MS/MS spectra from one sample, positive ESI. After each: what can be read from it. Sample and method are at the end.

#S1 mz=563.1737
156.8255 8
185.0419 18 C6H10NaO5+
204.0391 9
334.9406 12
334.9738 13
366.0925 12
367.1006 18 C15H20NaO9+
376.0842 8
401.1214 258 C19H22NaO8+
401.1740 13
563.1736 999 precursor
What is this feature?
Ion formula C25H32NaO13+; adduct and structure open. (p = 0.99). Elutes at 4.0 min.

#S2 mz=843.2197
71.8913 22
85.0291 91 C4H5O2+
105.0187 72 C3H5O4+
109.0287 40 C6H5O2+
127.0394 146 C6H7O3+
145.0495 37
273.3349 27
287.0551 999 C15H11O6+
290.6815 21
303.6894 20
433.1129 103 C21H21O10+
518.8437 23
Identity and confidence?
Ion formula C36H43O23+; adduct and structure open. Class: Flavonoids. (p = 0.98). Elutes at 4.0 min.

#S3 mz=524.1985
132.1019 23
136.0759 230
165.0547 397 C9H9O3+
182.0814 999 C9H12NO3+
Best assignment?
The ion is best explained as C21H34NO14+. Elutes at 1.9 min.

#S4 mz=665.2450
61.0291 39
69.0342 50 C4H5O+
81.0341 22
85.0290 532 C4H5O2+
87.0445 26
91.0395 25
97.0289 123 C5H5O2+
99.0446 24
109.0288 59 C6H5O2+
127.0392 140 C6H7O3+
131.0493 38
137.0598 999 C8H9O2+
145.0497 150 C6H9O4+
161.0598 202 C10H9O2+
163.0754 263 C10H11O2+
175.0755 792 C11H11O2+
187.0753 126 C12H11O2+
189.0916 21
199.0753 190 C13H11O2+
201.0910 41 C13H13O2+
251.1074 90 C17H15O2+
259.0746 31
263.1096 30
279.1021 200 C18H15O3+
279.1698 22
291.1013 223
292.1100 66
295.1335 36
311.1277 525 C19H19O4+
323.1278 449 C20H19O4+
325.1429 103
334.9512 28
341.1393 38
Which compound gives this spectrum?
Ion formula C32H41O15+; adduct and structure open. Class: 2-arylbenzofuran flavonoids. (p = 0.99). Elutes at 4.0 min.

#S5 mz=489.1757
85.0291 84 C4H5O2+
97.0289 32
127.0391 33
131.0494 86 C9H7O+
137.0598 999 C8H9O2+
147.0442 170 C9H7O2+
149.0599 20
161.0598 391 C10H9O2+
162.0675 33
163.0755 92
173.0599 132 C11H9O2+
185.0599 48 C12H9O2+
203.0705 25
249.0909 25 C17H13O2+
251.1071 31 C17H15O2+
259.0754 21 C18H11O2+
265.0862 49 C17H13O3+
277.0862 174 C18H13O3+
279.1017 60 C18H15O3+
291.1017 34 C19H15O3+
297.1123 293 C18H17O4+
309.1123 132 C19H17O4+
What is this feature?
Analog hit: Dehydrodiconiferyl alcohol 4-O-beta-D-glucopyranoside | COc1cc(C2Oc3c(OC)cc(C=CCO)cc3C2CO)ccc1OC1OC(CO)C(O)C(O)C1O | [M+H-H2O]+ | delta -14.0157 | -CH2. Ion formula C25H29O10+. The formula is firmer than the structure. Elutes at 4.0 min.

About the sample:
Organism or sample type: Eryngium yuccifolium
MS platform: Orbitrap Fusion
This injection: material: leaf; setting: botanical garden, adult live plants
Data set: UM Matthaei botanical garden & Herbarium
